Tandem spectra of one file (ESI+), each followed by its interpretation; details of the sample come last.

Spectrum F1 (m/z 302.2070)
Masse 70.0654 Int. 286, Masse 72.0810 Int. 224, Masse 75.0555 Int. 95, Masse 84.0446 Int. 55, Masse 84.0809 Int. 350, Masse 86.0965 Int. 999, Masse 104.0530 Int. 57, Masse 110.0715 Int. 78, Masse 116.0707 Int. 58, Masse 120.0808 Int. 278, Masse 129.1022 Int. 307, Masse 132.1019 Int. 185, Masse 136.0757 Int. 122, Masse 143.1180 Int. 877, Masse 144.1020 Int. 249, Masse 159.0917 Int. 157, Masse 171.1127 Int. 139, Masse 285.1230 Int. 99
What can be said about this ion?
Likely formula C14H27N3O4 ([M+H]+, ion C14H28N3O4+). Estimated probability 0.95. Observed at 152 s.
Annotated peaks: 70.0654: C4H8N+; 72.0810: C4H10N+; 75.0555: C2H7N2O+; 84.0446: C4H6NO+; 84.0809: C5H10N+; 86.0965: C5H12N+; 110.0715: C5H8N3+; 116.0707: C5H10NO2+; 120.0808: C8H10N+; 129.1022: C6H13N2O+; 132.1019: C6H14NO2+; 136.0757: C8H10NO+; 143.1180: C7H15N2O+; 144.1020: C7H14NO2+; 159.0917: C10H11N2+; 171.1127: C8H15N2O2+

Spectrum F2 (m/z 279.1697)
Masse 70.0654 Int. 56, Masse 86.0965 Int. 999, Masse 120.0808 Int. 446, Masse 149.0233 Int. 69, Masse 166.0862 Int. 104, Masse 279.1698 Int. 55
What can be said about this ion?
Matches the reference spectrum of H-Leu-Phe-OH. Formula C15H22N2O3, ion [M+H]+, structure C(=O)(NC(Cc1ccccc1)C(=O)O)C(N)CC(C)C. Stereochemistry is not determined. Observed at 163 s.
Annotated peaks: 70.0654: C4H8N+; 86.0965: C5H12N+; 120.0808: C8H10N+; 149.0233: C8H5O3+; 166.0862: C9H12NO2+; 279.1698: C15H23N2O3+ (precursor)

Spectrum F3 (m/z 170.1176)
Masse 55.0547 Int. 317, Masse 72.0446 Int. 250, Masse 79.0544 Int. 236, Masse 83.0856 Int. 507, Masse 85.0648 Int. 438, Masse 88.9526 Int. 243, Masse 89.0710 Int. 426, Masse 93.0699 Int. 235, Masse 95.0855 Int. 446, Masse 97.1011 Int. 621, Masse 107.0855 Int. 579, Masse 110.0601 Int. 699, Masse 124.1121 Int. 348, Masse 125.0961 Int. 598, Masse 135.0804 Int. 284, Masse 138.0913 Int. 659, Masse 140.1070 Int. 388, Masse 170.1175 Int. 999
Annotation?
The ion is C9H16NO2+. Estimated probability 0.98. Observed at 153 s.
Annotated peaks: 55.0547: C4H7+; 72.0446: C3H6NO+ loss of C6H10O; 79.0544: C6H7+ loss of C3H9NO2; 83.0856: C6H11+ loss of C3H5NO2; 85.0648: C5H9O+ loss of C4H7NO; 93.0699: C7H9+ loss of C2H7NO2; 95.0855: C7H11+ loss of C2H5NO2; 97.1011: C7H13+ loss of C2H3NO2; 107.0855: C8H11+ loss of CH5NO2; 110.0601: C6H8NO+ loss of C3H8O; 124.1121: C8H14N+ loss of CH2O2; 125.0961: C8H13O+ loss of CH3NO; 135.0804: C9H11O+ loss of H2O + NH3; 138.0913: C8H12NO+ loss of CH4O; 140.1070: C8H14NO+ loss of CH2O; 170.1175: C9H16NO2+ (precursor)

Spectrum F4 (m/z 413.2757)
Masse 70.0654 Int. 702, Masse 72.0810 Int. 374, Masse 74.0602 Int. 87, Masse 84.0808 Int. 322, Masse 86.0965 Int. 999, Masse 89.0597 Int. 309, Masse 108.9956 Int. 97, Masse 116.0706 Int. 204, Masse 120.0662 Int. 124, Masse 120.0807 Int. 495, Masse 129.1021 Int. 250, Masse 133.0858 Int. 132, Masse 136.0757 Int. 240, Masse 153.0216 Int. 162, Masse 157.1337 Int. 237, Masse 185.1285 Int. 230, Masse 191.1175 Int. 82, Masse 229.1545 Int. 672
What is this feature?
Likely formula C20H36N4O5 ([M+H]+, ion C20H37N4O5+). Class: Polypeptides. Estimated probability 0.94. Observed at 181 s.
Annotated peaks: 70.0654: C4H8N+; 72.0810: C4H10N+; 74.0602: C3H8NO+; 84.0808: C5H10N+; 86.0965: C5H12N+; 116.0706: C5H10NO2+; 120.0662: C4H10NO3+; 120.0807: C8H10N+; 129.1021: C6H13N2O+; 136.0757: C8H10NO+; 157.1337: C8H17N2O+; 185.1285: C9H17N2O2+; 191.1175: C11H15N2O+; 229.1545: C11H21N2O3+

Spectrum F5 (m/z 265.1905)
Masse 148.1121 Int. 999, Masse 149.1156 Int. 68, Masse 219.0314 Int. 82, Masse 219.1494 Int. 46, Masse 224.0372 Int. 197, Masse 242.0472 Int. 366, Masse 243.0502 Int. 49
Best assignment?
The ion is C15H25N2O2+. Estimated probability 0.91. Observed at 210 s.
Annotated peaks: 148.1121: C10H14N+; 219.1494: C13H19N2O+ loss of C2H6O

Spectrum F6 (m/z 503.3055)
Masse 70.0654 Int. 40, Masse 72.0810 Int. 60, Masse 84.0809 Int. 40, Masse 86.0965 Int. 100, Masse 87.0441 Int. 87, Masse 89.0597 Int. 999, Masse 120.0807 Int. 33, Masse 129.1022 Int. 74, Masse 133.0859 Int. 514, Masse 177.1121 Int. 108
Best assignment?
Level 2: undecaethylene glycol | C22H46O12 | [M+H]+ | OCCOCCOCCOCCOCCOCCOCCOCCOCCOCCOCCO. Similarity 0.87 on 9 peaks. Observed at 173 s.
Annotated peaks: 87.0441: C4H7O2+; 89.0597: C4H9O2+ (piece *CCOCCO); 133.0859: C6H13O3+ (piece *CCOCCOCCO); 177.1121: C8H17O4+ (piece *CCOCCOCCOCCO)

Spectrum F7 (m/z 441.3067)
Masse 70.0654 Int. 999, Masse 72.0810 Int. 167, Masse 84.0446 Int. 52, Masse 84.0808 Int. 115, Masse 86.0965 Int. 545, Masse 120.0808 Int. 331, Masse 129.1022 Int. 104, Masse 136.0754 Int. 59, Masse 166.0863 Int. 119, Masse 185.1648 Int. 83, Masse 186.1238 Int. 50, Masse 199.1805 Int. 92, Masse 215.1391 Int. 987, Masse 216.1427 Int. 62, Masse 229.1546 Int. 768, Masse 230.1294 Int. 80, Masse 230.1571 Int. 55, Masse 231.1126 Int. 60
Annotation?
Likely formula C22H40N4O5 ([M+H]+, ion C22H41N4O5+). Estimated probability 0.98. Observed at 183 s.
Annotated peaks: 70.0654: C4H8N+; 72.0810: C4H10N+; 84.0446: C4H6NO+; 84.0808: C5H10N+; 86.0965: C5H12N+; 120.0808: C8H10N+; 129.1022: C6H13N2O+; 136.0754: C8H10NO+; 166.0863: C9H12NO2+; 185.1648: C10H21N2O+; 186.1238: C8H16N3O2+; 199.1805: C11H23N2O+; 215.1391: C10H19N2O3+; 229.1546: C11H21N2O3+; 230.1294: C13H16N3O+; 231.1126: C13H15N2O2+

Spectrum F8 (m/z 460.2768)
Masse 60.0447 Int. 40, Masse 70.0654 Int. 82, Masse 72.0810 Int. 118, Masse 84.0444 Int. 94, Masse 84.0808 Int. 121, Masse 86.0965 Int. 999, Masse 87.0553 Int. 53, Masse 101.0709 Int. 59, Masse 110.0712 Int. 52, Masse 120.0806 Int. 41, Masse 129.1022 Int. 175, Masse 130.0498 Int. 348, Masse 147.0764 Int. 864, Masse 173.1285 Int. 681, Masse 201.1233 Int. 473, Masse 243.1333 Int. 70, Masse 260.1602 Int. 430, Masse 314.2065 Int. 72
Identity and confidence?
Likely formula C20H37N5O7 ([M+H]+, ion C20H38N5O7+). Estimated probability 0.99. Observed at 143 s.
Annotated peaks: 60.0447: C2H6NO+; 70.0654: C4H8N+; 72.0810: C4H10N+; 84.0444: C4H6NO+; 84.0808: C5H10N+; 86.0965: C5H12N+; 87.0553: C3H7N2O+; 101.0709: C4H9N2O+; 110.0712: C5H8N3+; 120.0806: C8H10N+; 129.1022: C6H13N2O+; 130.0498: C5H8NO3+; 147.0764: C5H11N2O3+; 173.1285: C8H17N2O2+; 201.1233: C9H17N2O3+; 243.1333: C11H19N2O4+; 260.1602: C11H22N3O4+; 314.2065: C15H28N3O4+

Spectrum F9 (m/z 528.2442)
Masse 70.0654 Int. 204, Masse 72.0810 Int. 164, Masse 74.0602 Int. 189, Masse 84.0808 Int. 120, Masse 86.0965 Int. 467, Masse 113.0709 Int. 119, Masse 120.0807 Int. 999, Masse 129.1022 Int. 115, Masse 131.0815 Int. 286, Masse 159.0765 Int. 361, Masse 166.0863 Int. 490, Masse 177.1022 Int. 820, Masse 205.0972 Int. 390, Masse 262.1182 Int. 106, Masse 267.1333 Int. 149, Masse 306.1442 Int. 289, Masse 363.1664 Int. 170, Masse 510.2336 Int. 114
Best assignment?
Likely formula C26H33N5O7 ([M+H]+, ion C26H34N5O7+). Class: Polypeptides. Estimated probability 0.97. Observed at 187 s.
Structure candidates for C26H33N5O7 [M+H]+, most likely first: CC(O)C(NC(=O)CNC(=O)C(Cc1ccccc1)NC(=O)CN)C(=O)NC(Cc1ccccc1)C(=O)O (in silico): 17%; none of these: 83%
Annotated peaks: 70.0654: C4H8N+; 72.0810: C4H10N+; 74.0602: C3H8NO+; 84.0808: C5H10N+; 86.0965: C5H12N+; 113.0709: C5H9N2O+; 120.0807: C8H10N+; 129.1022: C6H13N2O+; 131.0815: C5H11N2O2+; 159.0765: C6H11N2O3+; 166.0863: C9H12NO2+; 177.1022: C10H13N2O+; 205.0972: C11H13N2O2+; 262.1182: C13H16N3O3+; 267.1333: C13H19N2O4+; 306.1442: C15H20N3O4+; 363.1664: C17H23N4O5+; 510.2336: C26H32N5O6+ loss of H2O

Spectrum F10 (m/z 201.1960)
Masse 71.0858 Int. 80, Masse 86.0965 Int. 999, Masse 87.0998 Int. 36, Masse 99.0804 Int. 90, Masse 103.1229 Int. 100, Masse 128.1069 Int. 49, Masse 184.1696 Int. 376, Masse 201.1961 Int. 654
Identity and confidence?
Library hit: C(C)CCCC(=O)NCCCCCN; C11H24N2O; [M+H]+. Observed at 135 s.
Annotated peaks: 71.0858: C5H11+ (piece *CCCCC); 86.0965: C5H12N+ (piece *CCCCCN); 99.0804: C6H11O+ (piece *C(=O)CCCCC); 103.1229: C5H15N2+ (piece *NCCCCCN); 128.1069: C7H14NO+ (piece *CNC(=O)CCCCC); 184.1696: C11H22NO+ loss of NH3; 201.1961: C11H25N2O+ (precursor)

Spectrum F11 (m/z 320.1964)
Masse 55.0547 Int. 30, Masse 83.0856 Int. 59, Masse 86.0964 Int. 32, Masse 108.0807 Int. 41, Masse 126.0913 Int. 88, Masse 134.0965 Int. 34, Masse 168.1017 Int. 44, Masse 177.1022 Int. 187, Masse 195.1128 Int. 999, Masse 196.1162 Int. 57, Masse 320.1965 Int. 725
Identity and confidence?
C17H26N3O3+ fits the precursor and fragments; [M+H]+ of C17H25N3O3. Structure not assigned. Observed at 183 s.
Annotated peaks: 83.0856: C6H11+; 108.0807: C7H10N+; 126.0913: C7H12NO+; 168.1017: C9H14NO2+; 177.1022: C10H13N2O+; 195.1128: C10H15N2O2+; 320.1965: C17H26N3O3+ (precursor)

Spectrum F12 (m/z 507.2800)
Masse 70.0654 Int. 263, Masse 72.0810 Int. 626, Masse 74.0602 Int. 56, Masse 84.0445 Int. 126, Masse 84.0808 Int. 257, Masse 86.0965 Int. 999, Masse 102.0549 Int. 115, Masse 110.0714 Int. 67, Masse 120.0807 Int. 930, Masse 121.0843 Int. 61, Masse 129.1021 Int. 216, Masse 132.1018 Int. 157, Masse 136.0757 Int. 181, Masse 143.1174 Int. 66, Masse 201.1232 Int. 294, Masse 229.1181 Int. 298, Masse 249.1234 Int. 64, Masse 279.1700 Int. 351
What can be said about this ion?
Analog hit: Glu-Val-Phe | CC(C)C(NC(=O)C(N)CCC(=O)O)C(=O)NC(Cc1ccccc1)C(=O)O | [M+H]+ | delta +113.0841 | +C6H11NO. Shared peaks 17, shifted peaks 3. That gives C25H38N4O7 ([M+H]+). Treat the relationship as a lead only. Observed at 199 s.
Annotated peaks: 70.0654: C4H8N+; 72.0810: C4H10N+; 74.0602: C3H8NO+; 84.0445: C4H6NO+; 84.0808: C5H10N+; 86.0965: C5H12N+; 102.0549: C4H8NO2+; 110.0714: C5H8N3+; 120.0807: C8H10N+; 129.1021: C6H13N2O+; 136.0757: C8H10NO+; 143.1174: C7H15N2O+; 201.1232: C9H17N2O3+; 229.1181: C10H17N2O4+; 279.1700: C15H23N2O3+

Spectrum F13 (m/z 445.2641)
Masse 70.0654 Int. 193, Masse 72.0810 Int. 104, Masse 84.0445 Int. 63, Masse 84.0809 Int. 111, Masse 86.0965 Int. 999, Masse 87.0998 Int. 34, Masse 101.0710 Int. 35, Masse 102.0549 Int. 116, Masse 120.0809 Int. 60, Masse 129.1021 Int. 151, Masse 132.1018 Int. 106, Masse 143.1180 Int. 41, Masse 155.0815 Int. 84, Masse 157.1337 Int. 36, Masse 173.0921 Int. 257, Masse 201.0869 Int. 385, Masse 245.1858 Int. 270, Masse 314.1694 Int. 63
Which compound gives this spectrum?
Likely formula C20H36N4O7 ([M+H]+, ion C20H37N4O7+). Class: Polypeptides. Estimated probability 0.97. Observed at 169 s.
Annotated peaks: 70.0654: C4H8N+; 72.0810: C4H10N+; 84.0445: C4H6NO+; 84.0809: C5H10N+; 86.0965: C5H12N+; 102.0549: C4H8NO2+; 120.0809: C8H10N+; 129.1021: C6H13N2O+; 132.1018: C6H14NO2+; 143.1180: C7H15N2O+; 155.0815: C7H11N2O2+; 173.0921: C7H13N2O3+; 201.0869: C8H13N2O4+; 245.1858: C12H25N2O3+

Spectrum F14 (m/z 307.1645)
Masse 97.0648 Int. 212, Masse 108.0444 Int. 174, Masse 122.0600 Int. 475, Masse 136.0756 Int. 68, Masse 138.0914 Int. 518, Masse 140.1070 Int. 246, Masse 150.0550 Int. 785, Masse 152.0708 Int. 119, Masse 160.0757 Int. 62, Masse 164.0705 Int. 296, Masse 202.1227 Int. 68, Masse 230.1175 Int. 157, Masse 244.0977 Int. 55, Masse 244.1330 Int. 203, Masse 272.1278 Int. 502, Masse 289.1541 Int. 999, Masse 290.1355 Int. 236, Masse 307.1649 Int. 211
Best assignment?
The ion is C16H23N2O4+. Estimated probability 0.98. Observed at 212 s.
Annotated peaks: 97.0648: C6H9O+; 108.0444: C6H6NO+; 122.0600: C7H8NO+; 136.0756: C8H10NO+; 138.0914: C8H12NO+; 140.1070: C8H14NO+; 150.0550: C8H8NO2+; 152.0708: C8H10NO2+; 160.0757: C10H10NO+; 164.0705: C9H10NO2+; 202.1227: C13H16NO+; 230.1175: C14H16NO2+ loss of C2H7NO2; 244.0977: C14H14NO3+ loss of C2H9NO; 244.1330: C15H18NO2+ loss of CH5NO2; 272.1278: C16H18NO3+ loss of H2O + NH3; 289.1541: C16H21N2O3+ loss of H2O; 307.1649: C16H23N2O4+ (precursor)

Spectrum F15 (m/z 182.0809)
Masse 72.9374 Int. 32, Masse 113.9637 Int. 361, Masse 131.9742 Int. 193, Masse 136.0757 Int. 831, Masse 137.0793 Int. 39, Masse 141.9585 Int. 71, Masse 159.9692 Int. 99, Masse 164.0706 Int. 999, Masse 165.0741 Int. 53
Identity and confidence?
Likely formula C9H11NO3 ([M+H]+, ion C9H12NO3+). Estimated probability 0.90. Observed at 188 s.
Annotated peaks: 136.0757: C8H10NO+ loss of CH2O2; 164.0706: C9H10NO2+ loss of H2O

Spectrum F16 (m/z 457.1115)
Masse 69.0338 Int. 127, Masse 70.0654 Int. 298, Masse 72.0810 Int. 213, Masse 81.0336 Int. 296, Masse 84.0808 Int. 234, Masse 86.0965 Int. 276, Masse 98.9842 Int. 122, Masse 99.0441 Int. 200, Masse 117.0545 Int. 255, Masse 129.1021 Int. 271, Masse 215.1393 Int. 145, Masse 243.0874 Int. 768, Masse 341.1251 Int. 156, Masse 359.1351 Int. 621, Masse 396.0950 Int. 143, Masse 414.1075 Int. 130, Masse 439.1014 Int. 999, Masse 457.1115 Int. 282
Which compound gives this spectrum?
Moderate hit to flavin mononucleotide, Cc1cc2nc3c(=O)[nH]c(=O)nc-3n(CC(O)C(O)C(O)COP(=O)(O)O)c2cc1C; C17H21N4O9P as [M+H]+. The formula is firmer than the structure. (Flavin nucleotides). Observed at 134 s.
Annotated peaks: 69.0338: C4H5O+; 70.0654: C4H8N+; 72.0810: C4H10N+; 81.0336: C5H5O+; 84.0808: C5H10N+; 98.9842: H4O4P+; 99.0441: C5H7O2+; 117.0545: C5H9O3+; 341.1251: C15H22N2O5P+; 359.1351: C17H19N4O5+ loss of H3PO4; 396.0950: C16H19N3O7P+ loss of CH3NO2; 414.1075: C16H21N3O8P+ loss of HNCO; 439.1014: C17H20N4O8P+ loss of H2O; 457.1115: C17H22N4O9P+ (precursor)

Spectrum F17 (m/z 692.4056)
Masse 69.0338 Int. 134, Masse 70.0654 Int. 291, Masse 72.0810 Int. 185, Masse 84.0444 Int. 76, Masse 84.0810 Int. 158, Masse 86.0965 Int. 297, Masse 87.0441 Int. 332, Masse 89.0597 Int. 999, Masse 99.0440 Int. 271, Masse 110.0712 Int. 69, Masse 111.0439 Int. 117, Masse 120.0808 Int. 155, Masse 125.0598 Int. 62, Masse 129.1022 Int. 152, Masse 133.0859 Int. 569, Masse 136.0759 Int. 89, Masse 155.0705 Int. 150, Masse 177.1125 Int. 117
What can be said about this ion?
The ion is C30H62NO16+. Estimated probability 0.95. Observed at 188 s.
Annotated peaks: 69.0338: C4H5O+; 87.0441: C4H7O2+; 89.0597: C4H9O2+; 99.0440: C5H7O2+; 111.0439: C6H7O2+; 125.0598: C7H9O2+; 133.0859: C6H13O3+; 155.0705: C8H11O3+; 177.1125: C8H17O4+

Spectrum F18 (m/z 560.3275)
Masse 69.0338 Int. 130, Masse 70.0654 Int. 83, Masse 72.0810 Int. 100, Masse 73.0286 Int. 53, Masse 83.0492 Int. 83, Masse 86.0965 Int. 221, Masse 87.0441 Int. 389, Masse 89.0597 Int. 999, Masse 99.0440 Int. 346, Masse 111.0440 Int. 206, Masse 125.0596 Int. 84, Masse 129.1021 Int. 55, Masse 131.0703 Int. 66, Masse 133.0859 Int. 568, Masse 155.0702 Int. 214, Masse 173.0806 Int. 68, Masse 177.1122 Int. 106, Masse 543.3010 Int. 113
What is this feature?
The ion is C24H50NO13+. Estimated probability 0.99. Observed at 171 s.
Annotated peaks: 69.0338: C4H5O+; 73.0286: C3H5O2+; 83.0492: C5H7O+; 87.0441: C4H7O2+; 89.0597: C4H9O2+; 99.0440: C5H7O2+; 111.0440: C6H7O2+; 125.0596: C7H9O2+; 131.0703: C6H11O3+; 133.0859: C6H13O3+; 155.0702: C8H11O3+; 173.0806: C8H13O4+; 177.1122: C8H17O4+; 543.3010: C24H47O13+ loss of NH3

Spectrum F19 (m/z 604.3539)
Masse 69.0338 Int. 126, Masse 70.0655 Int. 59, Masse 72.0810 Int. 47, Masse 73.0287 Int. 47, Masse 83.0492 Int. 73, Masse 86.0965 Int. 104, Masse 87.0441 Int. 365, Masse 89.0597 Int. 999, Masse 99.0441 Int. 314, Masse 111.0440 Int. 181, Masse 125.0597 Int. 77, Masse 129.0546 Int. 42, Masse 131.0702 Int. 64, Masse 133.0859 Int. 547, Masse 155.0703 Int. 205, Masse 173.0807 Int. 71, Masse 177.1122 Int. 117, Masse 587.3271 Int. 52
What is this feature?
Likely formula C26H50O14 ([M+NH4]+, ion C26H54NO14+). Estimated probability 0.96. Observed at 177 s.
Annotated peaks: 69.0338: C4H5O+; 73.0287: C3H5O2+; 83.0492: C5H7O+; 87.0441: C4H7O2+; 89.0597: C4H9O2+; 99.0441: C5H7O2+; 111.0440: C6H7O2+; 125.0597: C7H9O2+; 129.0546: C6H9O3+; 131.0702: C6H11O3+; 133.0859: C6H13O3+; 155.0703: C8H11O3+; 173.0807: C8H13O4+; 177.1122: C8H17O4+; 587.3271: C26H51O14+ loss of NH3

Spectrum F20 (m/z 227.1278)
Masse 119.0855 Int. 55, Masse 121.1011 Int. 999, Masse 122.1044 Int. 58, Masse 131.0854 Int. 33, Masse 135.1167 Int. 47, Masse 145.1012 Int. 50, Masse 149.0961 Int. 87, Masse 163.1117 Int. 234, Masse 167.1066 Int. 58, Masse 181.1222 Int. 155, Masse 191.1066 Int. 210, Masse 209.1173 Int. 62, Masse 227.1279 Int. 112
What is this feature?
Likely formula C12H18O4 ([M+H]+, ion C12H19O4+). Estimated probability 0.71. Observed at 160 s.
Structure candidates for C12H18O4 [M+H]+, most likely first: 12-hydroxyjasmonic acid, O=C(O)CC1CCC(=O)C1CC=CCCO: 15%; 5-[4-(5-oxooxolan-2-yl)butyl]oxolan-2-one, O=C1CCC(CCCCC2CCC(=O)O2)O1: 14%; none of these: 71%
Annotated peaks: 119.0855: C9H11+; 121.1011: C9H13+; 135.1167: C10H15+ loss of C2H4O4; 145.1012: C11H13+ loss of CH6O4; 149.0961: C10H13O+ loss of C2H6O3; 163.1117: C11H15O+ loss of CH2O2 + H2O; 167.1066: C10H15O2+ loss of C2H4O2; 181.1222: C11H17O2+ loss of CH2O2; 191.1066: C12H15O2+ loss of 2 H2O; 209.1173: C12H17O3+ loss of H2O; 227.1279: C12H19O4+ (precursor)

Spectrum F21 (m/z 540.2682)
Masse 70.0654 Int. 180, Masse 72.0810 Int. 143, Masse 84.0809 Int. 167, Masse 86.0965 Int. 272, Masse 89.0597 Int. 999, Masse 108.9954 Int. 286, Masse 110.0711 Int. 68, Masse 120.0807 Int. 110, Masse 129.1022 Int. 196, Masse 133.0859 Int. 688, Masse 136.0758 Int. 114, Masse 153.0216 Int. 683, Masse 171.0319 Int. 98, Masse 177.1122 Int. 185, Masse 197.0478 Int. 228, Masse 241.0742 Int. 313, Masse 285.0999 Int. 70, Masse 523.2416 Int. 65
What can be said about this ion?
Best formula C23H38N7O6P as [M+H]+; not identified further. Observed at 149 s.
Annotated peaks: 70.0654: C4H8N+; 72.0810: C4H10N+; 84.0809: C5H10N+; 86.0965: C5H12N+; 110.0711: C5H8N3+; 120.0807: C8H10N+; 129.1022: C6H13N2O+; 136.0758: C8H10NO+; 241.0742: C10H14N2O3P+; 523.2416: C23H36N6O6P+ loss of NH3

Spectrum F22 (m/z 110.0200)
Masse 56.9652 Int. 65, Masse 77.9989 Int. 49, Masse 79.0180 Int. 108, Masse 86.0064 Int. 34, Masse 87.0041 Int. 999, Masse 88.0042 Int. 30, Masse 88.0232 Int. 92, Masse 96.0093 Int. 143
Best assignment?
No confident match or formula. Observed at 139 s.

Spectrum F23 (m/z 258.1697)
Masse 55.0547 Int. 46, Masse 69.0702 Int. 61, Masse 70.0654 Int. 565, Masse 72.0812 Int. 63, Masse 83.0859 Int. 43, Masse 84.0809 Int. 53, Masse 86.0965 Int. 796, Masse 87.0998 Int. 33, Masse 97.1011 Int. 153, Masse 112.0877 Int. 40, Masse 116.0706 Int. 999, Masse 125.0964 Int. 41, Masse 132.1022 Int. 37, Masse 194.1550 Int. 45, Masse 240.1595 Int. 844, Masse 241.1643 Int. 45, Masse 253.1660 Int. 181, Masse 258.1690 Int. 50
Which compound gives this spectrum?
Likely formula C13H23NO4 ([M+H]+, ion C13H24NO4+). Estimated probability 0.76. Observed at 176 s.
Structure candidates for C13H23NO4 [M+H]+, most likely first: CCCCCC(O)CC(=O)N1CCCC1C(=O)O (in silico): 15%; none of these: 85%
Annotated peaks: 55.0547: C4H7+; 69.0702: C5H9+; 70.0654: C4H8N+; 72.0812: C4H10N+; 83.0859: C6H11+; 84.0809: C5H10N+; 86.0965: C5H12N+; 97.1011: C7H13+; 116.0706: C5H10NO2+; 125.0964: C8H13O+; 240.1595: C13H22NO3+ loss of H2O; 258.1690: C13H24NO4+ (precursor)

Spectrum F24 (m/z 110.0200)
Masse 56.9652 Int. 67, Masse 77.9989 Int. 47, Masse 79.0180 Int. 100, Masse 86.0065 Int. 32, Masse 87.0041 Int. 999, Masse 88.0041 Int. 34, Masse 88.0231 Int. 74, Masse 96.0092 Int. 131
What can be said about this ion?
Not annotated. Observed at 155 s.

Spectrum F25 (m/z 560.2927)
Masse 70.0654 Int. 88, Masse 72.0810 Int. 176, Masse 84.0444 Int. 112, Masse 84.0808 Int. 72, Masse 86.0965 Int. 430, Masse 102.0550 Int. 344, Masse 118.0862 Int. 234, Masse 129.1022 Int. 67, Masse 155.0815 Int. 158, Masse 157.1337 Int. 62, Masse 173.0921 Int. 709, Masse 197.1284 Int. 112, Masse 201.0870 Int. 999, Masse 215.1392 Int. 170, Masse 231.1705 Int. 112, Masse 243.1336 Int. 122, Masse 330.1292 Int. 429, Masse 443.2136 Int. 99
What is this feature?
Likely formula C24H41N5O10 ([M+H]+, ion C24H42N5O10+). Estimated probability 0.97. Observed at 151 s.
Annotated peaks: 70.0654: C4H8N+; 72.0810: C4H10N+; 84.0444: C4H6NO+; 84.0808: C5H10N+; 86.0965: C5H12N+; 102.0550: C4H8NO2+; 118.0862: C5H12NO2+; 129.1022: C6H13N2O+; 155.0815: C7H11N2O2+; 157.1337: C8H17N2O+; 173.0921: C7H13N2O3+; 197.1284: C10H17N2O2+; 201.0870: C8H13N2O4+; 215.1392: C10H19N2O3+; 231.1705: C11H23N2O3+; 243.1336: C11H19N2O4+; 330.1292: C13H20N3O7+; 443.2136: C19H31N4O8+

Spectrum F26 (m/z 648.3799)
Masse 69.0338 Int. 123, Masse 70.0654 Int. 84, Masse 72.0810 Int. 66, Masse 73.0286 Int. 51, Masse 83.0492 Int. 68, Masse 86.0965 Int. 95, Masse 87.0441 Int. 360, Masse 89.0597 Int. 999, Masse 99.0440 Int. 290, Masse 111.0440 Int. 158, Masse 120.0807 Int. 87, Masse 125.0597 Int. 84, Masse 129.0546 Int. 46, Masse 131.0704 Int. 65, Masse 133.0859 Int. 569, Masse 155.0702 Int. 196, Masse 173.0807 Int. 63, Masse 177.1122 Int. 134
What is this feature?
Likely formula C28H54O15 ([M+NH4]+, ion C28H58NO15+). Estimated probability 0.95. Observed at 183 s.
Structure candidates for C28H54O15 [M+NH4]+, most likely first: OCCOCCOCCOCCOCCOCCOC1COC2C(OCCOCCOCCOCCOCCO)COC12 (in silico): 14%; none of these: 86%
Annotated peaks: 69.0338: C4H5O+; 73.0286: C3H5O2+; 83.0492: C5H7O+; 87.0441: C4H7O2+; 89.0597: C4H9O2+; 99.0440: C5H7O2+; 111.0440: C6H7O2+; 125.0597: C7H9O2+; 129.0546: C6H9O3+; 131.0704: C6H11O3+; 133.0859: C6H13O3+; 155.0702: C8H11O3+; 173.0807: C8H13O4+; 177.1122: C8H17O4+

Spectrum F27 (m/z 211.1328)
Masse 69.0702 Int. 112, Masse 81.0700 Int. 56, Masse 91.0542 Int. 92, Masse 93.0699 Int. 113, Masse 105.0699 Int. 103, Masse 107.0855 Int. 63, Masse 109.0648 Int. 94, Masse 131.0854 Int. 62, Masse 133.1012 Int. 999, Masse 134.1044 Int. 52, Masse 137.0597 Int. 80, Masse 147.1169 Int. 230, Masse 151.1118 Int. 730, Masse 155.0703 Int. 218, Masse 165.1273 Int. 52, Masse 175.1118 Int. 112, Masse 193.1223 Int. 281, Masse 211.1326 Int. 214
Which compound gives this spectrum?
C12H18O3, seen as [M+H]+. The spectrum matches Jasmonic acid, CCC=CCC1C(=O)CCC1CC(=O)O (MSI level 2). Compound class: Lipids and lipid-like molecules > Fatty Acyls. Observed at 162 s.
Annotated peaks: 69.0702: C5H9+ (piece *CC=CCC); 81.0700: C6H9+; 91.0542: C7H7+; 93.0699: C7H9+; 105.0699: C8H9+; 107.0855: C8H11+; 109.0648: C7H9O+; 131.0854: C10H11+ loss of C2H8O3; 133.1012: C10H13+ loss of C2H6O3; 137.0597: C8H9O2+ loss of C4H10O; 147.1169: C11H15+ loss of CH2O2 + H2O; 151.1118: C10H15O+ (piece *C1CCC(=O)C1CC=CCC); 155.0703: C8H11O3+ (piece *CC1C(=O)CCC1CC(=O)O); 165.1273: C11H17O+ loss of CH2O2; 175.1118: C12H15O+ loss of 2 H2O; 193.1223: C12H17O2+ loss of H2O; 211.1326: C12H19O3+ (precursor)

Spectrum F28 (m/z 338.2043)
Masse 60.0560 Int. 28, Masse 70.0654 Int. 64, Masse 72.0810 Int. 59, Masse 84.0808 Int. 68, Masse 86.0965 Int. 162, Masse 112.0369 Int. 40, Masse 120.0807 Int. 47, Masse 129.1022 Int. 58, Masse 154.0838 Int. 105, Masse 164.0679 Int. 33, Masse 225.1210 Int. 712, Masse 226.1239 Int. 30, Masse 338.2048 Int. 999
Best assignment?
Likely formula C15H29N3O4 ([M+Na]+, ion C15H29N3NaO4+). Estimated probability 0.98. Observed at 161 s.
Annotated peaks: 70.0654: C4H8N+; 72.0810: C4H10N+; 84.0808: C5H10N+; 86.0965: C5H12N+; 112.0369: C3H7NNaO2+; 120.0807: C8H10N+; 129.1022: C6H13N2O+; 154.0838: C6H13NNaO2+; 164.0679: C7H11NNaO2+; 225.1210: C9H18N2NaO3+; 338.2048: C15H29N3NaO4+ (precursor)

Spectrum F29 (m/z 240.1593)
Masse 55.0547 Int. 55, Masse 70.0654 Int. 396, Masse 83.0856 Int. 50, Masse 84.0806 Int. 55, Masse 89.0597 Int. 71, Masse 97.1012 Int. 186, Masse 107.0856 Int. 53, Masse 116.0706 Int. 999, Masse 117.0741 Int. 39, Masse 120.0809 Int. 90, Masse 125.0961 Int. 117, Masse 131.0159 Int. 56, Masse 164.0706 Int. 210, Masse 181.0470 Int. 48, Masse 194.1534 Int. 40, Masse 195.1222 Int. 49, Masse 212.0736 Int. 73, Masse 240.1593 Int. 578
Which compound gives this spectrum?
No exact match. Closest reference: 3-hydroxylauroyl proline, CCCCCCCCCC(O)CC(=O)N1CCCC1C(=O)O ([M+H-H2O]+ 296.2220), shifted by -56.0626 (-C4H8). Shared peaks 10, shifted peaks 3. Ion formula C13H22NO3+. Treat the relationship as a lead only. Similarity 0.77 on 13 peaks. May be an in-source fragment of F23. Observed at 176 s.
Annotated peaks: 55.0547: C4H7+; 70.0654: C4H8N+; 83.0856: C6H11+; 97.1012: C7H13+; 107.0856: C8H11+; 116.0706: C5H10NO2+; 125.0961: C8H13O+; 194.1534: C12H20NO+ loss of CH2O2; 240.1593: C13H22NO3+ (precursor)

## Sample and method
Organism or sample type: Homo sapiens
Mass spectrometer: Q Exactive
Preparation in this study: Fecal samples (200 mg in 1 ml) extracted and analysed by C18 reversed-phase UHPLC on a Thermo Q Exactive in positive mode.
Run details: method: C18 RP UHPLC positive, Q Exactive; treatment: stored in buffer; material: stool
Title: Neurogerm Core buffer-stored samples.
